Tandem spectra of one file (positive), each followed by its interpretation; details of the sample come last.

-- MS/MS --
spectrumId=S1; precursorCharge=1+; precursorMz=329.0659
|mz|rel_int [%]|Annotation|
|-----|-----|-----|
|215.072|1||
|226.061|1||
|227.067|1||
|228.046|1||
|229.047|1||
|230.057|1||
|241.053|3||
|243.066|11||
|283.060|10|C16H11O5+|
|287.079|1||
|288.027|1||
|295.025|1||
|296.030|1||
|300.062|1||
|301.069|5|C16H13O6+|
|311.056|32|C17H11O6+|
|329.066|100|C17H13O7+ precursor|
-> Ion C17H13O7+, likely [M+H]+ of C17H12O7; structure open. Likely class: Coumarins and derivatives. (p = 0.92). Retention time: 7.3 min.
Chance of each structure for C17H12O7 [M+H]+: aflatoxin G1, COc1cc2c(c3oc(=O)c4c(c13)CCOC4=O)C1C=COC1O2: 22%; Aflatoxin M1, COc1cc2c(c3oc(=O)c4c(c13)CCC4=O)C1(O)C=COC1O2: 21%; Aflatoxin Q1, COc1cc2c(c3oc(=O)c4c(c13)C(O)CC4=O)C1C=COC1O2: 16%; Aflatoxin B1 exo-8,9-epoxide, COc1cc2c(c3oc(=O)c4c(c13)CCC4=O)C1C(O2)OC2OC21: 5%; other: 36%

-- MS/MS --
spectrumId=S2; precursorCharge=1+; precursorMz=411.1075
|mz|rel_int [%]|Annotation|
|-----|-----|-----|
|177.055|17|C10H9O3+|
|251.072|15||
|252.078|14|C16H12O3+•|
|268.074|16||
|269.080|18|C16H13O4+|
|281.081|28|C17H13O4+|
|283.096|23|C17H15O4+|
|295.097|15|C18H15O4+|
|309.073|20||
|312.100|18|C18H16O5+•|
|313.108|22||
|323.055|15|C18H11O6+|
|323.092|14||
|325.072|15||
|327.086|67|C18H15O6+|
|337.071|74|C19H13O6+|
|339.049|15|C18H11O7+|
|343.117|14||
|369.097|100|C20H17O7+|
|379.081|23|C21H15O7+|
|381.061|36|C20H13O8+|
|411.108|26|C22H19O8+ precursor|
-> Ion C22H19O8+, likely [M+H]+ of C22H18O8; structure open. Likely class: Coumarins and derivatives. (p = 0.98). Retention time: 7.3 min.

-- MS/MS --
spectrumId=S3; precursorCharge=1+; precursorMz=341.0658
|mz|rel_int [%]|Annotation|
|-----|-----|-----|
|43.017|74|C2H3O+|
|68.997|17|C3HO2+|
|91.054|16|C7H7+|
|161.022|20||
|169.065|15|C12H9O+|
|171.043|15|C11H7O2+|
|175.038|17|C10H7O3+|
|197.061|33||
|201.054|48|C12H9O3+|
|203.034|52|C11H7O4+|
|225.054|72|C14H9O3+|
|229.049|60|C13H9O4+|
|231.029|100|C12H7O5+|
|239.032|43||
|249.054|16|C16H9O3+|
|253.050|29|C15H9O4+|
|257.008|16||
|257.045|21|C14H9O5+|
|271.061|25||
|281.044|67|C16H9O5+|
|299.055|63|C16H11O6+|
|323.054|29|C18H11O6+|
-> Ion C18H13O7+, likely [M+H]+ of C18H12O7; structure open. (p = 0.97). Retention time: 7.4 min.

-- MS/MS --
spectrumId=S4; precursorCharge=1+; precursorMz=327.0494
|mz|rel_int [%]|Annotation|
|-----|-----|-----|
|117.070|13||
|128.062|9||
|172.052|34|C11H8O2+•|
|183.044|11|C12H7O2+|
|184.052|13|C12H8O2+•|
|199.038|12|C12H7O3+|
|200.047|49|C12H8O3+•|
|211.038|16|C13H7O3+|
|214.062|8||
|215.070|11||
|227.032|14||
|228.041|47|C13H8O4+•|
|239.033|100||
|239.069|14||
|240.040|25||
|243.067|17||
|255.029|26||
|256.037|21|C14H8O5+•|
|267.029|8||
|271.061|14||
|283.023|9||
|284.031|12|C15H8O6+•|
-> Ion C17H11O7+, likely [M+H]+ of C17H10O7; structure open. (p = 0.95). Retention time: 7.5 min.
Chance of each structure for C17H10O7 [M+H]+: COc1cc2c(c3oc(=O)c4c(c13)CC(=O)C4=O)C1C=COC1O2 (in silico): 10%; COc1cc2oc3occc3c2c2oc(=O)c3c(c12)CCOC3=O: 6%; Tephrosol, COc1cc2c(cc1O)oc(=O)c1c3cc4c(cc3oc21)OCO4: 4%; 2-Hydroxyflemichapparin C, COc1cc2oc(=O)c3c4cc5c(cc4oc3c2cc1O)OCO5: 3%; Sophoracoumestan B, COc1c(O)ccc2c1oc(=O)c1c3cc4c(cc3oc21)OCO4: 3%; other: 74%

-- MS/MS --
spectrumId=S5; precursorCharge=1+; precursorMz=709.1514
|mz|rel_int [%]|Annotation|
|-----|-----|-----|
|330.048|4|C9H16NO10S+|
|348.062|19||
|348.200|2||
|349.032|8||
|366.070|15||
|379.023|4||
|383.214|2||
|546.027|5||
|631.553|2||
|636.075|5||
|673.130|7||
|691.142|100|C28H32N2NaO15S+|
|692.145|4||
|709.151|34|C28H34N2NaO16S+ precursor|
-> Formula C28H34N2O16S ([M+Na]+), rings plus double bonds: 13. No structure assigned. Retention time: 8.0 min.

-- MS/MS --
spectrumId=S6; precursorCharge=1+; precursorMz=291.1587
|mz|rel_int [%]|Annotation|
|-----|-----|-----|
|43.054|3||
|45.033|3||
|176.046|11|C10H8O3+•|
|177.054|10|C10H9O3+|
|189.054|14|C11H9O3+|
|191.070|5|C11H11O3+|
|203.070|5|C12H11O3+|
|205.085|4||
|229.123|2||
|247.133|100|C15H19O3+|
|273.148|20|C17H21O3+|
|291.158|62|C17H23O4+ precursor|
-> Ion C17H23O4+, likely [M+H]+ of C17H22O4; structure open. (p = 0.99). Retention time: 8.0 min.

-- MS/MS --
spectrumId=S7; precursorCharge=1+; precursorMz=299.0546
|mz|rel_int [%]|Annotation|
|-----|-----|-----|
|69.033|1|C4H5O+|
|95.013|1|C5H3O2+|
|137.022|1|C7H5O3+|
|163.041|1||
|173.057|2||
|174.063|1||
|180.071|1||
|189.018|1||
|201.053|2||
|203.035|1||
|225.055|3|C14H9O3+|
|229.050|3|C13H9O4+|
|230.050|1||
|231.029|10|C12H7O5+|
|239.034|1||
|253.050|1||
|257.007|6||
|257.044|3|C14H9O5+|
|271.061|2|C15H11O5+|
|281.044|11|C16H9O5+|
|282.049|2||
|299.055|100|C16H11O6+ precursor|
-> Ion C16H11O6+, likely [M+H]+ of C16H10O6; structure open. (p = 0.87). Retention time: 8.2 min.

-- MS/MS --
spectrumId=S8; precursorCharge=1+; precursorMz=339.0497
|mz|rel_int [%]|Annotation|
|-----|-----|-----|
|44.050|4||
|94.064|5||
|152.062|8||
|153.068|5||
|154.041|3||
|180.058|3||
|181.065|7||
|195.043|4|C13H7O2+|
|197.059|5||
|208.051|14|C14H8O2+•|
|209.059|97|C14H9O2+|
|210.064|3||
|236.046|37|C15H8O3+•|
|237.054|50|C15H9O3+|
|264.042|96||
|265.051|3||
|269.045|4||
|292.036|17||
|293.045|100|C17H9O5+|
|311.056|4||
|321.039|35||
|339.050|3|C18H11O7+ precursor|
-> Ion C18H11O7+, likely [M+H]+ of C18H10O7; structure open. (p = 0.96). Retention time: 8.3 min.

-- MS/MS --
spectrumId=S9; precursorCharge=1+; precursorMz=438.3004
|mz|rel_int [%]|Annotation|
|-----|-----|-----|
|59.049|17|C3H7O+|
|81.070|25|C6H9+|
|93.070|24|C7H9+|
|95.085|51|C7H11+|
|106.065|15|C7H8N+|
|107.085|25|C8H11+|
|109.101|21|C8H13+|
|118.065|71|C8H8N+|
|119.086|30|C9H11+|
|121.102|18|C9H13+|
|130.065|100|C9H8N+|
|131.085|27|C10H11+|
|133.101|31|C10H13+|
|143.086|17|C11H11+|
|144.081|20|C10H10N+|
|145.101|23|C11H13+|
|147.116|24|C11H15+|
|161.132|18|C12H17+|
|173.133|19|C13H17+|
|194.097|15|C14H12N+|
|211.148|15|C16H19+|
|261.185|26|C17H25O2+|
-> Ion C28H40NO3+, likely [M+H]+ of C28H39NO3; structure open. (p = 0.91). Retention time: 9.2 min.
Chance of each structure for C28H39NO3 [M+H]+: Dihydroxyaflavinine, CC(CO)C1=C(c2c[nH]c3ccccc23)C2C(C)CC(O)C3(C)C(C)CCC(O)C23CC1: 18%; other: 82%

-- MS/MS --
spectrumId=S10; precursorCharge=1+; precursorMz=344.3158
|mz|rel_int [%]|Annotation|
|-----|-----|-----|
|55.054|3||
|56.049|8|C3H6N+|
|60.044|100|C2H6NO+|
|60.073|2||
|83.086|4|C6H11+|
|88.076|31|C4H10NO+|
|90.054|5|C3H8NO2+|
|95.085|8|C7H11+|
|100.076|2||
|135.116|3||
|252.267|7|C17H34N+|
|264.269|6|C18H34N+|
|265.253|3||
|270.280|8|C17H36NO+|
|282.280|46|C18H36NO+|
|300.290|27|C18H38NO2+|
|308.297|3||
|326.304|4|C20H40NO2+|
|344.317|3|C20H42NO3+ precursor|
-> Composition C20H42NO3+; not identified further. (p = 0.98). Retention time: 10.1 min.
Chance of each structure for C20H41NO3 [M+H]+: 4-(hydroxymethyl)-2-methyl-6-tetradecyl-1,3-oxazinan-5-ol, CCCCCCCCCCCCCCC1OC(C)NC(CO)C1O: 39%; other: 61%

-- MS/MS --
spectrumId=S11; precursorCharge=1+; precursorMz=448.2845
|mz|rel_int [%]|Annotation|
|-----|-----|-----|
|71.085|3||
|93.068|3||
|144.080|2||
|186.221|4|C12H28N+|
|187.225|5||
|216.101|2||
|222.128|9|C16H16N+|
|225.162|3||
|253.194|3||
|257.151|2||
|262.152|2||
|300.174|2||
|302.187|2||
|316.210|3||
|324.229|3||
|384.269|27|C28H34N+|
|402.279|29|C28H36NO+|
|407.116|3||
|419.305|2||
|430.273|78|C29H36NO2+|
|431.280|3||
|448.284|100|C29H38NO3+ precursor|
-> Composition C29H38NO3+; not identified further. (p = 0.96). Retention time: 10.3 min.

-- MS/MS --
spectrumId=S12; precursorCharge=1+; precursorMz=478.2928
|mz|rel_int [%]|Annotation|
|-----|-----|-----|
|44.049|72|C2H6N+|
|62.060|23|C2H8NO+|
|83.085|3||
|85.101|3||
|93.069|2||
|95.085|3||
|109.103|2||
|145.101|2||
|155.011|4||
|173.019|2||
|216.061|3||
|263.238|4||
|306.282|3||
|337.274|100|C21H37O3+|
|478.292|4|C23H45NO7P+ precursor|
-> [M+H]+ of LPE 18:2, C23H44NO7P (rule-based lipid annotation). Retention time: 10.4 min.

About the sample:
Species: Aspergillus section Flavi
Mass spectrometer: Agilent Quadrupole Time-of-Flight LC/MS
Time: 7 days
Medium: Czapek yeast agar (CYA)
Extract: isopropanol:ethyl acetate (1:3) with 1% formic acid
Material: agar culture plugs
Data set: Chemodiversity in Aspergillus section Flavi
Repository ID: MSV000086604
